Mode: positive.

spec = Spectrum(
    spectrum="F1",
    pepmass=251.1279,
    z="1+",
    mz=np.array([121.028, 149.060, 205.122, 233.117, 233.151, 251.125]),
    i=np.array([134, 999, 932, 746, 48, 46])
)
Ion formula C14H19O4+; adduct and structure open. Class: Organooxygen compounds. Possibly formed in the source. Estimated probability 1.00. Elutes at 487 s.
Peak assignments: 121.028 C7H5O2+; 149.060 C9H9O2+; 205.122 C13H17O2+ (loss of CH2O2); 233.117 C14H17O3+ (loss of H2O); 251.125 C14H19O4+ precursor

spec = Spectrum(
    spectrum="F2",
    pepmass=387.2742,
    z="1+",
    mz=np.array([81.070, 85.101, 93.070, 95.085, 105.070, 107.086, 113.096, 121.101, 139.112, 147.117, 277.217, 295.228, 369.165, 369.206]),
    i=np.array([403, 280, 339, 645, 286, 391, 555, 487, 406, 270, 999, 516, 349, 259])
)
Ion formula C21H39O6+; adduct and structure open. Estimated probability 0.97. Elutes at 502 s.
Peak assignments: 81.070 C6H9+; 85.101 C6H13+; 93.070 C7H9+; 95.085 C7H11+; 105.070 C8H9+; 107.086 C8H11+; 113.096 C7H13O+; 121.101 C9H13+; 139.112 C9H15O+; 147.117 C11H15+; 277.217 C18H29O2+; 295.228 C18H31O3+ (loss of C3H8O3)

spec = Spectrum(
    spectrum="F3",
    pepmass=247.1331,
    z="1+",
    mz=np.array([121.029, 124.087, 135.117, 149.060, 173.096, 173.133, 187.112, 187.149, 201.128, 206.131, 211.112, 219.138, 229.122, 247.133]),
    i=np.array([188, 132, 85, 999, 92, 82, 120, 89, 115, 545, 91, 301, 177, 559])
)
Ion formula C15H19O3+; adduct and structure open. Estimated probability 1.00. Elutes at 518 s.
Peak assignments: 121.029 C7H5O2+; 135.117 C10H15+; 149.060 C9H9O2+ (loss of C6H10O); 173.096 C12H13O+ (loss of C3H6O2); 173.133 C13H17+ (loss of C2H2O3); 187.112 C13H15O+ (loss of C2H4O2); 201.128 C14H17O+ (loss of CH2O2); 206.131 C13H18O2+•; 211.112 C15H15O+ (loss of 2 H2O); 219.138 C14H19O2+ (loss of CO); 229.122 C15H17O2+ (loss of H2O); 247.133 C15H19O3+ precursor

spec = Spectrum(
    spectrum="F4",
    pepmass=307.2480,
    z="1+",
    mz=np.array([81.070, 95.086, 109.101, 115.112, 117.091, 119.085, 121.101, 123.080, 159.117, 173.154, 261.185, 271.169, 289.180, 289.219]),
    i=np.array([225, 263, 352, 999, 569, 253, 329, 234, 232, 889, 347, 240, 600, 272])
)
C16H35O5+; most likely C16H34O5 as [M+H]+. No structure assigned. Class: Organooxygen compounds. Estimated probability 0.96. Elutes at 544 s.
Chance of each structure for C16H34O5 [M+H]+: CCCCOCC(C)OCC(C)OCC(C)OCC(C)O: 9%; 2-[2-[2-(2-butoxypropoxy)propoxy]propoxy]propan-1-ol, CCCCOC(C)COC(C)COC(C)COC(C)CO: 3%; not listed: 88%
Peak assignments: 81.070 C6H9+; 95.086 C7H11+; 109.101 C8H13+; 115.112 C7H15O+; 117.091 C6H13O2+; 119.085 C9H11+; 121.101 C9H13+; 123.080 C8H11O+; 159.117 C12H15+; 173.154 C10H21O2+

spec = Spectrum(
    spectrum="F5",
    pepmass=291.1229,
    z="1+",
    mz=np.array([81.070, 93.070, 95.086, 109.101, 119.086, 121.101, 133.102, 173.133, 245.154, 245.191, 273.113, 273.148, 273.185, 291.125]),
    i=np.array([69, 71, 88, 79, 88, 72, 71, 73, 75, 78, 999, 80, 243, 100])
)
C16H19O5+; most likely C16H18O5 as [M+H]+. No structure assigned. Estimated probability 0.81. Elutes at 576 s.
Peak assignments: 81.070 C6H9+; 93.070 C7H9+; 95.086 C7H11+; 109.101 C8H13+; 119.086 C9H11+; 121.101 C9H13+; 133.102 C10H13+; 173.133 C13H17+; 273.113 C16H17O4+ (loss of H2O); 291.125 C16H19O5+ precursor

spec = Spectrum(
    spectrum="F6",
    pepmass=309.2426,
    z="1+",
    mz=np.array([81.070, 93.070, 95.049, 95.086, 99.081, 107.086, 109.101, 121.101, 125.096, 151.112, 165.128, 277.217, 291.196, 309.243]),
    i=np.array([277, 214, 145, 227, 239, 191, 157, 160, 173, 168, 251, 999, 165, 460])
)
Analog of FA 18:3;O; mass difference +14.0157, +CH2. Likely C19H32O3, observed as [M+H]+. The scaffold is a hypothesis. Elutes at 577 s.
Peak assignments: 81.070 C6H9+; 93.070 C7H9+; 95.049 C6H7O+; 95.086 C7H11+; 99.081 C6H11O+; 107.086 C8H11+; 109.101 C8H13+; 121.101 C9H13+; 125.096 C8H13O+; 151.112 C10H15O+; 165.128 C11H17O+; 277.217 C18H29O2+ (loss of CH4O); 309.243 C19H33O3+ precursor

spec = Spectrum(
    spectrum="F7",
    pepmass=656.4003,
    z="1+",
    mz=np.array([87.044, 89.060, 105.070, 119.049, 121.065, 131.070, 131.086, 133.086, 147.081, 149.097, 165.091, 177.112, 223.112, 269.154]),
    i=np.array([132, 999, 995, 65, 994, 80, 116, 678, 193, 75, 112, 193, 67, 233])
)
C34H58NO11+; most likely C34H54O11 as [M+NH4]+. No structure assigned. Estimated probability 0.97. Elutes at 581 s.
Chance of each structure for C34H54O11 [M+NH4]+: CC(c1ccccc1)c1ccc(OCCOCCOCCOCCOCCOCCOCCOCCOCCOCCO)cc1 (in silico): 8%; CC(c1ccccc1)c1ccccc1OCCOCCOCCOCCOCCOCCOCCOCCOCCOCCO (in silico): 3%; not listed: 89%
Peak assignments: 87.044 C4H7O2+; 89.060 C4H9O2+; 105.070 C8H9+; 119.049 C8H7O+; 121.065 C8H9O+; 131.070 C6H11O3+; 131.086 C10H11+; 133.086 C6H13O3+; 147.081 C10H11O+; 149.097 C10H13O+; 165.091 C10H13O2+; 177.112 C8H17O4+; 223.112 C16H15O+; 269.154 C18H21O2+

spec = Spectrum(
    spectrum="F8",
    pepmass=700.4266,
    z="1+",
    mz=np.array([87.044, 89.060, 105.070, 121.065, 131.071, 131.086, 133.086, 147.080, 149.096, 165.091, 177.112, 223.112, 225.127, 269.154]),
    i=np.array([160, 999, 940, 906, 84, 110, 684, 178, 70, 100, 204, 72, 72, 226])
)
C36H62NO12+; most likely C36H58O12 as [M+NH4]+. No structure assigned. Estimated probability 0.96. Elutes at 582 s.
Peak assignments: 87.044 C4H7O2+; 89.060 C4H9O2+; 105.070 C8H9+; 121.065 C8H9O+; 131.071 C6H11O3+; 131.086 C10H11+; 133.086 C6H13O3+; 147.080 C10H11O+; 149.096 C10H13O+; 165.091 C10H13O2+; 177.112 C8H17O4+; 223.112 C16H15O+; 225.127 C16H17O+; 269.154 C18H21O2+

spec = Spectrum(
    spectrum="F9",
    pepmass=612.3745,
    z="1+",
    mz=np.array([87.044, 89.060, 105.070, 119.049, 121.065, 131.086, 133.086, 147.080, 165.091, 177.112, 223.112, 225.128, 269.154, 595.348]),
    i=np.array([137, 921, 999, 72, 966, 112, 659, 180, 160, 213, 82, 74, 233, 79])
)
C32H54NO10+; most likely C32H50O10 as [M+NH4]+. No structure assigned. Estimated probability 0.90. Elutes at 583 s.
Chance of each structure for C32H50O10 [M+NH4]+: CC(c1ccccc1)c1ccc(OCCOCCOCCOCCOCCOCCOCCOCCOCCO)cc1 (in silico): 9%; OCCOCCOCCOCCOCCOCCOCCOCCOCCOc1ccccc1CCc1ccccc1 (in silico): 3%; not listed: 88%
Peak assignments: 87.044 C4H7O2+; 89.060 C4H9O2+; 105.070 C8H9+; 119.049 C8H7O+; 121.065 C8H9O+; 131.086 C10H11+; 133.086 C6H13O3+; 147.080 C10H11O+; 165.091 C10H13O2+; 177.112 C8H17O4+; 223.112 C16H15O+; 225.128 C16H17O+; 269.154 C18H21O2+; 595.348 C32H51O10+ (loss of NH3)

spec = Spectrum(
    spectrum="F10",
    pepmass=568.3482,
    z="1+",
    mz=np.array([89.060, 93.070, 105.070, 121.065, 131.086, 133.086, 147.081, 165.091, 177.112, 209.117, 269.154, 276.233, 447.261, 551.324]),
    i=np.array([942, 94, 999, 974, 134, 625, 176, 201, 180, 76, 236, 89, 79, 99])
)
Ion formula C30H50NO9+; adduct and structure open. Estimated probability 0.92. Elutes at 583 s.
Peak assignments: 89.060 C4H9O2+; 93.070 C7H9+; 105.070 C8H9+; 121.065 C8H9O+; 131.086 C10H11+; 133.086 C6H13O3+; 147.081 C10H11O+; 165.091 C10H13O2+; 177.112 C8H17O4+; 209.117 C12H17O3+; 269.154 C18H21O2+; 276.233 C18H30NO+

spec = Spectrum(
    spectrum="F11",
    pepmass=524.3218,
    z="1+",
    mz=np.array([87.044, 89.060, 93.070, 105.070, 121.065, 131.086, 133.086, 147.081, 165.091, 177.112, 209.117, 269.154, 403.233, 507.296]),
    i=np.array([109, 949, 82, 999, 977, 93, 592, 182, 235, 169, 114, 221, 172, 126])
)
Ion formula probably C28H46NO8+. Estimated probability 0.57. Elutes at 583 s.
Peak assignments: 87.044 C4H7O2+; 93.070 C7H9+; 105.070 C8H9+; 121.065 C8H9O+; 131.086 C10H11+; 147.081 C10H11O+; 165.091 C10H13O2+; 209.117 C12H17O3+; 269.154 C18H21O2+; 403.233 C20H35O8+; 507.296 C28H43O8+ (loss of NH3)

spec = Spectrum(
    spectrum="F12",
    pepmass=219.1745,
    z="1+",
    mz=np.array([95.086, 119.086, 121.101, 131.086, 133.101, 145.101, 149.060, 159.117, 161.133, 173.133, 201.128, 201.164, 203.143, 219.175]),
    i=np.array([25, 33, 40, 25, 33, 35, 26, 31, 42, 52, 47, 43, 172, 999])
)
Ion formula C15H23O+; adduct and structure open. Estimated probability 1.00. Elutes at 587 s.
Peak assignments: 95.086 C7H11+; 119.086 C9H11+; 121.101 C9H13+ (loss of C6H10O); 131.086 C10H11+ (loss of C5H12O); 133.101 C10H13+ (loss of C5H10O); 145.101 C11H13+ (loss of C4H10O); 159.117 C12H15+ (loss of C3H8O); 161.133 C12H17+ (loss of C3H6O); 173.133 C13H17+ (loss of C2H6O); 201.164 C15H21+ (loss of H2O); 203.143 C14H19O+ (loss of CH4); 219.175 C15H23O+ precursor

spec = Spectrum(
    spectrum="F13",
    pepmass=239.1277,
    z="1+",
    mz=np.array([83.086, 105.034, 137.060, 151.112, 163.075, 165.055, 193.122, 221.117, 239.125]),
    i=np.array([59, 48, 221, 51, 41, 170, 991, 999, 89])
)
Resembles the [M+H]+ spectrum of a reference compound (CC(C(=O)O)=C1CCC2(C)CCC(O)C(C)C2C1=O, m/z 267.1591); the precursor differs by -C2H4. Ion C13H19O4+, neutral C13H18O4. The formula is firmer than the structure. Elutes at 595 s.
Peak assignments: 83.086 C6H11+; 193.122 C12H17O2+ (loss of CH2O2); 221.117 C13H17O3+ (loss of H2O)

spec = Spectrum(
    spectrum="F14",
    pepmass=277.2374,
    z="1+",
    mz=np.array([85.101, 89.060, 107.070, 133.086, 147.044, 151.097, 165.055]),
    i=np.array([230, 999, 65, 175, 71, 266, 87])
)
Ion formula C15H33O4+; adduct and structure open. Class: Organooxygen compounds. Estimated probability 1.00. Elutes at 601 s.
Peak assignments: 85.101 C6H13+; 107.070 C4H11O3+; 151.097 C6H15O4+

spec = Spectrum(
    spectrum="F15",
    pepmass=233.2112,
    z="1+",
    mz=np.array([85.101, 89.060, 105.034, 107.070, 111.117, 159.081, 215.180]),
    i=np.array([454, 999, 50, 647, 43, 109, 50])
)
C13H29O3+; most likely C13H28O3 as [M+H]+. No structure assigned. Estimated probability 0.99. Elutes at 604 s.
Chance of each structure for C13H28O3 [M+H]+: 2-(2-nonoxyethoxy)ethanol, CCCCCCCCCOCCOCCO: 27%; 2-[2-(7-methyloctoxy)ethoxy]ethanol, CC(C)CCCCCCOCCOCCO: 10%; not listed: 63%
Peak assignments: 85.101 C6H13+; 107.070 C4H11O3+; 111.117 C8H15+

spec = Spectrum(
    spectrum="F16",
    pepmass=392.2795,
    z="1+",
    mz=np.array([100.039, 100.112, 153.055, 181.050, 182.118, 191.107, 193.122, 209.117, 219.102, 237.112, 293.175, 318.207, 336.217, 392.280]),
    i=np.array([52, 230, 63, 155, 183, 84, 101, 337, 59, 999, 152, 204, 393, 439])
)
C23H38NO4+; most likely C23H37NO4 as [M+H]+. No structure assigned. Estimated probability 0.87. Elutes at 616 s.
Peak assignments: 100.039 C4H6NO2+; 100.112 C6H14N+; 153.055 C8H9O3+; 181.050 C9H9O4+; 182.118 C10H16NO2+; 191.107 C12H15O2+; 193.122 C12H17O2+; 209.117 C12H17O3+; 219.102 C13H15O3+; 237.112 C13H17O4+; 293.175 C17H25O4+ (loss of C6H13N); 318.207 C19H28NO3+ (loss of C4H10O); 336.217 C19H30NO4+ (loss of C4H8); 392.280 C23H38NO4+ precursor

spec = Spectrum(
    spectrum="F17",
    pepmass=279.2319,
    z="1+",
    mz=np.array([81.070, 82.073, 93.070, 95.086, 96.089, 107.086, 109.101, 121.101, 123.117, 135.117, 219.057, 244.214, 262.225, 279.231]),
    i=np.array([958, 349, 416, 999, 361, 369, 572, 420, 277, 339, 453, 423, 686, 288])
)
Ion formula C18H31O2+; adduct and structure open. Estimated probability 1.00. Elutes at 619 s.
Peak assignments: 81.070 C6H9+; 93.070 C7H9+; 95.086 C7H11+; 107.086 C8H11+; 109.101 C8H13+; 121.101 C9H13+; 123.117 C9H15+; 135.117 C10H15+; 279.231 C18H31O2+ precursor

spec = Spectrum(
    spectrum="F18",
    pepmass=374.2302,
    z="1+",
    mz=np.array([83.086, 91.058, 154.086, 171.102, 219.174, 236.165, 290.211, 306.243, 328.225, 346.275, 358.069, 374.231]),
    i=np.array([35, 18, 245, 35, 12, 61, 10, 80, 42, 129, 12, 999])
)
Ion formula C20H33NNaO4+; adduct and structure open. Another ion of the same compound would help confirm this. Estimated probability 0.93. Elutes at 630 s.
Peak assignments: 83.086 C6H11+; 154.086 C8H12NO2+; 171.102 C9H15O3+; 219.174 C15H23O+; 236.165 C14H22NO2+; 290.211 C18H28NO2+ (loss of C2H5NaO2); 306.243 C19H32NO2+ (loss of CHNaO2); 328.225 C19H31NNaO2+ (loss of CH2O2); 374.231 C20H33NNaO4+ precursor

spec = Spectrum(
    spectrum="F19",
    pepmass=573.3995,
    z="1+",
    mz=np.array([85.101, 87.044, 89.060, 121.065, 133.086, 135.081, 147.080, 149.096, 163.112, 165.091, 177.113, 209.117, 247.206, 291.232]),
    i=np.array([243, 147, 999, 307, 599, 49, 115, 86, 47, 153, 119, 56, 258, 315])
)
Ion formula C31H57O9+; adduct and structure open. Class: Phenol ethers. Estimated probability 0.97. Elutes at 642 s.
Peak assignments: 85.101 C6H13+; 87.044 C4H7O2+; 121.065 C8H9O+; 135.081 C9H11O+; 147.080 C10H11O+; 149.096 C10H13O+; 163.112 C11H15O+; 165.091 C10H13O2+; 209.117 C12H17O3+; 247.206 C17H27O+; 291.232 C19H31O2+

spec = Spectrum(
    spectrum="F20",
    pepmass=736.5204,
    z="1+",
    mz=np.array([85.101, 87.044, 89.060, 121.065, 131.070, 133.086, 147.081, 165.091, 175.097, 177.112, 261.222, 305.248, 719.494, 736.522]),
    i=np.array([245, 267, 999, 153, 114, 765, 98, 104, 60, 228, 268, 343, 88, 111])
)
Ion formula probably C38H74NO12+. Class: Phenol ethers. Estimated probability 0.82. Elutes at 647 s.
Peak assignments: 85.101 C6H13+; 87.044 C4H7O2+; 89.060 C4H9O2+; 121.065 C8H9O+; 131.070 C6H11O3+; 133.086 C6H13O3+; 147.081 C10H11O+; 165.091 C10H13O2+; 175.097 C8H15O4+; 177.112 C8H17O4+; 261.222 C18H29O+; 305.248 C20H33O2+; 719.494 C38H71O12+ (loss of NH3); 736.522 C38H74NO12+ precursor

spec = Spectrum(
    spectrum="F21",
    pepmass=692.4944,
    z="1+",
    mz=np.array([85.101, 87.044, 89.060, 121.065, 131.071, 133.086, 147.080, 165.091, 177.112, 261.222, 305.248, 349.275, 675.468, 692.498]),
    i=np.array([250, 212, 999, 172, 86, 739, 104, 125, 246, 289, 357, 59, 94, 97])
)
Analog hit: Nonoxynol-9 | CCCCCCCCCc1ccc(OCCOCCOCCOCCOCCOCCOCCOCCOCCO)cc1 | [M+NH4]+ | delta +58.0419 | +C3H6O. So [M+NH4]+ of C36H66O11. The link is tentative. Elutes at 648 s.
Peak assignments: 85.101 C6H13+; 87.044 C4H7O2+; 89.060 C4H9O2+; 121.065 C8H9O+; 131.071 C6H11O3+; 133.086 C6H13O3+; 147.080 C10H11O+; 165.091 C10H13O2+; 177.112 C8H17O4+; 305.248 C20H33O2+; 349.275 C22H37O3+; 675.468 C36H67O11+ (loss of NH3); 692.498 C36H70NO11+ precursor

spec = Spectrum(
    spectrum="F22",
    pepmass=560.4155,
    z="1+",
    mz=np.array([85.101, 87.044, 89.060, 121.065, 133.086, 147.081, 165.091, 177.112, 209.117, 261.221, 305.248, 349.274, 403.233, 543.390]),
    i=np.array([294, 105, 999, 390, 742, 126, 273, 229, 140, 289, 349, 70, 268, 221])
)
C30H58NO8+; most likely C30H54O8 as [M+NH4]+. No structure assigned. Estimated probability 0.99. Elutes at 651 s.
Peak assignments: 85.101 C6H13+; 87.044 C4H7O2+; 121.065 C8H9O+; 147.081 C10H11O+; 165.091 C10H13O2+; 209.117 C12H17O3+; 261.221 C18H29O+; 305.248 C20H33O2+; 403.233 C20H35O8+; 543.390 C30H55O8+ (loss of NH3)

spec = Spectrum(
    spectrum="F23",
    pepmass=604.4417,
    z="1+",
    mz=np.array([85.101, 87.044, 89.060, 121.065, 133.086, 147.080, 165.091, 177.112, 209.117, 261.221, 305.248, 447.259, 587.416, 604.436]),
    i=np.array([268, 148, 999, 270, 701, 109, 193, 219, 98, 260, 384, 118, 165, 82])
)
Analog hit: Nonoxynol-9 | CCCCCCCCCc1ccc(OCCOCCOCCOCCOCCOCCOCCOCCOCCO)cc1 | [M+NH4]+ | delta -30.0106 | -CH2O. Likely C32H58O9, observed as [M+NH4]+. The scaffold is a hypothesis. Elutes at 651 s.
Peak assignments: 85.101 C6H13+; 87.044 C4H7O2+; 121.065 C8H9O+; 147.080 C10H11O+; 165.091 C10H13O2+; 209.117 C12H17O3+; 261.221 C18H29O+; 305.248 C20H33O2+; 587.416 C32H59O9+ (loss of NH3); 604.436 C32H62NO9+ precursor

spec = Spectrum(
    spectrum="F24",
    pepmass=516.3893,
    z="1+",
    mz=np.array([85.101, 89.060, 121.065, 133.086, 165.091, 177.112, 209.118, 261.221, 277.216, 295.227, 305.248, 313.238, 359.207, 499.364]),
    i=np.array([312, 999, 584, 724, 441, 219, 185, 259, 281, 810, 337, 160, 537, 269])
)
C28H54NO7+; most likely C28H50O7 as [M+NH4]+. No structure assigned. Estimated probability 1.00. Elutes at 652 s.
Peak assignments: 85.101 C6H13+; 121.065 C8H9O+; 165.091 C10H13O2+; 209.118 C12H17O3+; 261.221 C18H29O+; 277.216 C18H29O2+; 295.227 C18H31O3+; 313.238 C18H33O4+; 359.207 C18H31O7+; 499.364 C28H51O7+ (loss of NH3)

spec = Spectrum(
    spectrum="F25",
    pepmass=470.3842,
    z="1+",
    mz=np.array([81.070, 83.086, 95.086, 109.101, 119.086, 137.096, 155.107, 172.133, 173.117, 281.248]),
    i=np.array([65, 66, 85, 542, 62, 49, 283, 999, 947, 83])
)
Ion formula C27H52NO5+; adduct and structure open. Estimated probability 0.94. Elutes at 659 s.
Peak assignments: 81.070 C6H9+; 83.086 C6H11+; 95.086 C7H11+; 109.101 C8H13+; 119.086 C9H11+; 137.096 C9H13O+; 155.107 C9H15O2+; 172.133 C9H18NO2+; 173.117 C9H17O3+; 281.248 C18H33O2+

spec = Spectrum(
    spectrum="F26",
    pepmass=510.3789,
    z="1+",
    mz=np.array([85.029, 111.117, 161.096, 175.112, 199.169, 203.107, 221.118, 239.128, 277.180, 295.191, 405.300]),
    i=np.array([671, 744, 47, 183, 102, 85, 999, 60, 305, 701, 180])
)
Ion formula C29H52NO6+; adduct and structure open. Estimated probability 0.97. Elutes at 676 s.
Peak assignments: 85.029 C4H5O2+; 111.117 C8H15+; 161.096 C11H13O+; 175.112 C12H15O+; 199.169 C12H23O2+; 203.107 C13H15O2+; 221.118 C13H17O3+; 239.128 C13H19O4+; 277.180 C17H25O3+; 295.191 C17H27O4+; 405.300 C25H41O4+

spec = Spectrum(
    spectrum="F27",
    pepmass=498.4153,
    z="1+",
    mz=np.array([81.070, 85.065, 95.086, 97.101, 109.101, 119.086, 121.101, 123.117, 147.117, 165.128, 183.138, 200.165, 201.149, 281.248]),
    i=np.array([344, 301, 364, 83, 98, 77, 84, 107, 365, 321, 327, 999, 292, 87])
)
Ion formula probably C29H56NO5+. Estimated probability 0.82. Elutes at 679 s.
Peak assignments: 81.070 C6H9+; 85.065 C5H9O+; 95.086 C7H11+; 97.101 C7H13+; 109.101 C8H13+; 119.086 C9H11+; 121.101 C9H13+; 123.117 C9H15+; 147.117 C11H15+; 165.128 C11H17O+; 183.138 C11H19O2+; 200.165 C11H22NO2+; 201.149 C11H21O3+; 281.248 C18H33O2+

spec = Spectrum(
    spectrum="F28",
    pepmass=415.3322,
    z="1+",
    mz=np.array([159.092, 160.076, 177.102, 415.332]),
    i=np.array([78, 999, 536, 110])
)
C26H43N2O2+; most likely C26H42N2O2 as [M+H]+. No structure assigned. Estimated probability 0.93. Elutes at 681 s.
Chance of each structure for C26H42N2O2 [M+H]+: C16 0 N-Acyl Serotonin, CCCCCCCCCCCCCCCC(=O)NCCc1c[nH]c2ccc(O)cc12: 9%; CCCCCCCCCCCCCCCC(=O)NCCN1Cc2ccccc2C1=O (in silico): 6%; not listed: 85%
Peak assignments: 159.092 C10H11N2+; 160.076 C10H10NO+; 177.102 C10H13N2O+; 415.332 C26H43N2O2+ precursor

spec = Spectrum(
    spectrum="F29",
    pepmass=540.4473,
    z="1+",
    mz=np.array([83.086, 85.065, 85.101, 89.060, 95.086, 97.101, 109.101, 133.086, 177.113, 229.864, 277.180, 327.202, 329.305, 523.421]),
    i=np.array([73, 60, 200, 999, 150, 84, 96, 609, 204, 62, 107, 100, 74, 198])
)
C28H62NO8+; most likely C28H58O8 as [M+NH4]+. No structure assigned. Class: Organooxygen compounds. Estimated probability 0.94. Elutes at 682 s.
Chance of each structure for C28H58O8 [M+NH4]+: CCCCCCCCCCCCCCOCCOCCOCCOCCOCCOCCOCCO: 52%; not listed: 48%
Peak assignments: 83.086 C6H11+; 85.065 C5H9O+; 85.101 C6H13+; 95.086 C7H11+; 97.101 C7H13+; 109.101 C8H13+; 277.180 C17H25O3+; 327.202 C14H31O8+; 523.421 C28H59O8+ (loss of NH3)

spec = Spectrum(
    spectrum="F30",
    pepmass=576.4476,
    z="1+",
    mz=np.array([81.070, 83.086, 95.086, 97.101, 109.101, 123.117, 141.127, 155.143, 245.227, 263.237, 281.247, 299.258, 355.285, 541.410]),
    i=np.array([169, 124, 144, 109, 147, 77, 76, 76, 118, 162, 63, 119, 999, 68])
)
C31H62NO8+; most likely C31H58O8 as [M+NH4]+. No structure assigned. Estimated probability 0.99. Elutes at 686 s.
Peak assignments: 81.070 C6H9+; 83.086 C6H11+; 95.086 C7H11+; 97.101 C7H13+; 109.101 C8H13+; 123.117 C9H15+; 141.127 C9H17O+; 155.143 C10H19O+; 245.227 C18H29+; 263.237 C18H31O+; 281.247 C18H33O2+; 299.258 C18H35O3+; 355.285 C21H39O4+; 541.410 C31H57O7+ (loss of H2O + NH3)

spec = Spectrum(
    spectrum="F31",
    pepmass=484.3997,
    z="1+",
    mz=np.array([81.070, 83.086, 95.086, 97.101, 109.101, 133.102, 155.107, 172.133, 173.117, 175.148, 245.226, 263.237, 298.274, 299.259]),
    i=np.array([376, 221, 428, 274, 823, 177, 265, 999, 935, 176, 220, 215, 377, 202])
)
Ion formula probably C28H54NO5+. Estimated probability 0.90. Elutes at 692 s.
Peak assignments: 81.070 C6H9+; 83.086 C6H11+; 95.086 C7H11+; 97.101 C7H13+; 109.101 C8H13+; 133.102 C10H13+; 155.107 C9H15O2+; 172.133 C9H18NO2+; 173.117 C9H17O3+; 175.148 C13H19+; 245.226 C18H29+; 263.237 C18H31O+; 298.274 C18H36NO2+; 299.259 C18H35O3+

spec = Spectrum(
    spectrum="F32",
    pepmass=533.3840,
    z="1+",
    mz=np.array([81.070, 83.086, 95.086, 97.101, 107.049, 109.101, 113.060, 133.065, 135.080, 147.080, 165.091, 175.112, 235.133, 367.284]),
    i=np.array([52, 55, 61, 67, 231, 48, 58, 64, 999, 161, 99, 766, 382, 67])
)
Ion formula probably C32H53O6+. Estimated probability 0.79. Elutes at 695 s.
Peak assignments: 81.070 C6H9+; 83.086 C6H11+; 95.086 C7H11+; 97.101 C7H13+; 107.049 C7H7O+; 109.101 C8H13+; 113.060 C6H9O2+; 133.065 C9H9O+; 135.080 C9H11O+; 147.080 C10H11O+; 165.091 C10H13O2+; 175.112 C12H15O+; 235.133 C14H19O3+; 367.284 C22H39O4+

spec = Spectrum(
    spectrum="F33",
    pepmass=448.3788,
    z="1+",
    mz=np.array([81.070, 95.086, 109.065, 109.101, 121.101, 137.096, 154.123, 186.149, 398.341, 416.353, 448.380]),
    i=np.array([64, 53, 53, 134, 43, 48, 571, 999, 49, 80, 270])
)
Ion formula probably C28H50NO3+. Estimated probability 0.87. Elutes at 696 s.
Peak assignments: 81.070 C6H9+; 95.086 C7H11+; 109.065 C7H9O+; 109.101 C8H13+; 121.101 C9H13+; 137.096 C9H13O+; 154.123 C9H16NO+; 186.149 C10H20NO2+; 398.341 C27H44NO+ (loss of CH6O2); 416.353 C27H46NO2+ (loss of CH4O); 448.380 C28H50NO3+ precursor

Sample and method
Source given for the study: environmental samples
Acquired on: Q Exactive
Preparation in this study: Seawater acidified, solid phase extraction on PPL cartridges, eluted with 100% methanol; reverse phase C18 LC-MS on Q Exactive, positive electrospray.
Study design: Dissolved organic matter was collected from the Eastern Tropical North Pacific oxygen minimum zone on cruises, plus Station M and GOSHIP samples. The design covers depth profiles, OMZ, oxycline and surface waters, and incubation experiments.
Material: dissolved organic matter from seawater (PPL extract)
Extract: solid phase extraction (PPL), methanol
Method: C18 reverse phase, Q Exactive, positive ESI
Study: Lab ETNP 2017 and 2018
Tags: DOM, marine metabolomes
